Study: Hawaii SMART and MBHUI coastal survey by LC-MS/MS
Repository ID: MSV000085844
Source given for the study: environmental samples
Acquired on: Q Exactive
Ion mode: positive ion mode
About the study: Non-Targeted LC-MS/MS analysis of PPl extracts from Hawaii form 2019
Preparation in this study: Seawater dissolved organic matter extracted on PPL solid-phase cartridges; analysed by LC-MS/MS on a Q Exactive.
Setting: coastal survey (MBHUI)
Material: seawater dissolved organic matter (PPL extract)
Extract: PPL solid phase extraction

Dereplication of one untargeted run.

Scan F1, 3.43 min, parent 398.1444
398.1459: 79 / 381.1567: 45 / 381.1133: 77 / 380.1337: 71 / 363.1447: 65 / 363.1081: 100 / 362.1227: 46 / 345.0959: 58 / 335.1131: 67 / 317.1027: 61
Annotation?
Ion formula C18H24NO9+; adduct and structure open.
Peaks: m/z 317.1027 C17H17O6+ loss of CH7NO3; m/z 335.1131 C17H19O7+ loss of CH5NO2; m/z 363.1081 C18H19O8+ loss of H2O + NH3; m/z 398.1459 C18H24NO9+ (precursor)

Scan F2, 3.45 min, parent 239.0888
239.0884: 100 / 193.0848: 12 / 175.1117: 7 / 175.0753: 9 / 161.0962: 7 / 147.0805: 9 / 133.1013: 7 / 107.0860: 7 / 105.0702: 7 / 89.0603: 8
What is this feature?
C10H16NaO5+; most likely C10H16O5 as [M+Na]+. No structure assigned. Another ion of the same compound would help confirm this.
Peaks: m/z 89.0603 C4H9O2+ loss of C6H7NaO3; m/z 105.0702 C8H9+ loss of C2H7NaO5; m/z 107.0860 C8H11+ loss of C2H5NaO5; m/z 147.0805 C10H11O+ loss of H5NaO4; m/z 193.0848 C9H14NaO3+ loss of CH2O2; m/z 239.0884 C10H16NaO5+ (precursor)

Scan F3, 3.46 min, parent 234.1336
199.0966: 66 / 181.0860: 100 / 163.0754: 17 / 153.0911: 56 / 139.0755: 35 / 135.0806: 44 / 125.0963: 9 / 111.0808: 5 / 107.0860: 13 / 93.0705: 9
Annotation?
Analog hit: 4-Oxododecanedioic acid | O=C(O)CCCCCCCC(=O)CCC(=O)O | [M+NH4]+ | delta -28.0313 | -C2H4. (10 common, 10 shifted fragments) So [M+NH4]+ of C10H16O5. Treat the relationship as a lead only.
Peaks: m/z 93.0705 C7H9+ loss of C3H11NO5; m/z 107.0860 C8H11+ loss of C2H9NO5; m/z 111.0808 C7H11O+ loss of C3H9NO4; m/z 125.0963 C8H13O+ loss of C2H7NO4; m/z 135.0806 C9H11O+ loss of CH9NO4; m/z 153.0911 C9H13O2+ loss of CH7NO3; m/z 163.0754 C10H11O2+ loss of H9NO3; m/z 181.0860 C10H13O3+ loss of 2 H2O + NH3; m/z 199.0966 C10H15O4+ loss of H2O + NH3

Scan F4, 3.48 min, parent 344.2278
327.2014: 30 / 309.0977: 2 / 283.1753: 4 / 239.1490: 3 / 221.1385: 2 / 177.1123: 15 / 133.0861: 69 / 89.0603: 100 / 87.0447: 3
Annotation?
heptaethylene glycol, OCCOCCOCCOCCOCCOCCOCCO; C14H30O8, [M+NH4]+. No standard was run.
Peaks: m/z 89.0603 C4H9O2+; m/z 133.0861 C6H13O3+; m/z 177.1123 C8H17O4+ loss of C6H17NO4
Structure candidates for C14H30O8 [M+NH4]+, most likely first: heptaethylene glycol, OCCOCCOCCOCCOCCOCCOCCO (0.96); other (0.04)

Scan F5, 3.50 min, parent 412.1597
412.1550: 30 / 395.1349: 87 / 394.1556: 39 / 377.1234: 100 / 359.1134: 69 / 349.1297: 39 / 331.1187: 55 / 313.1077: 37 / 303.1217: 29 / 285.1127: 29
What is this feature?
C19H26NO9+; most likely C19H22O9 as [M+NH4]+. No structure assigned.
Peaks: m/z 285.1127 C17H17O4+ loss of C2H9NO5; m/z 313.1077 C18H17O5+ loss of CH9NO4; m/z 331.1187 C18H19O6+ loss of CH7NO3; m/z 349.1297 C18H21O7+ loss of CH5NO2; m/z 359.1134 C19H19O7+ loss of 2 H2O + NH3; m/z 377.1234 C19H21O8+ loss of H2O + NH3; m/z 395.1349 C19H23O9+ loss of NH3

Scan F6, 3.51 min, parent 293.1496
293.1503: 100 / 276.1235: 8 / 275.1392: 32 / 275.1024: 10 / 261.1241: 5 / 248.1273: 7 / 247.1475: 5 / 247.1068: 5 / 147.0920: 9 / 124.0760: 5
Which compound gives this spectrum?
Ion formula C15H21N2O4+; adduct and structure open.
Peaks: m/z 124.0760 C7H10NO+ loss of C8H11NO3; m/z 147.0920 C9H11N2+ loss of C6H10O4; m/z 261.1241 C14H17N2O3+ loss of CH4O; m/z 275.1392 C15H19N2O3+ loss of H2O; m/z 276.1235 C15H18NO4+ loss of NH3; m/z 293.1503 C15H21N2O4+ (precursor)

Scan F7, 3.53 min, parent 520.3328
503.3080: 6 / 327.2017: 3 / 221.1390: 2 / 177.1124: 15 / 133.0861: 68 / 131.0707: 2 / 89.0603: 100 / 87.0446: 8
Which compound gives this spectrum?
Putatively undecaethylene glycol (C22H46O12, [M+NH4]+): OCCOCCOCCOCCOCCOCCOCCOCCOCCOCCOCCO.
Peaks: m/z 87.0446 C4H7O2+; m/z 89.0603 C4H9O2+; m/z 131.0707 C6H11O3+; m/z 133.0861 C6H13O3+; m/z 177.1124 C8H17O4+; m/z 221.1390 C10H21O5+; m/z 503.3080 C22H47O12+ loss of NH3

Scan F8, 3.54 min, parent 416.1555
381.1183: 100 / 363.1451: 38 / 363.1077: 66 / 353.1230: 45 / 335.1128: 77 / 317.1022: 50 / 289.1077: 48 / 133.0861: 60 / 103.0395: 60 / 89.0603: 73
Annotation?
C18H26NO10+; most likely C18H22O10 as [M+NH4]+. No structure assigned.
Peaks: m/z 89.0603 C4H9O2+; m/z 103.0395 C4H7O3+; m/z 133.0861 C6H13O3+; m/z 289.1077 C16H17O5+ loss of C2H9NO5; m/z 317.1022 C17H17O6+ loss of CH9NO4; m/z 335.1128 C17H19O7+ loss of CH7NO3; m/z 363.1077 C18H19O8+ loss of 2 H2O + NH3; m/z 381.1183 C18H21O9+ loss of H2O + NH3
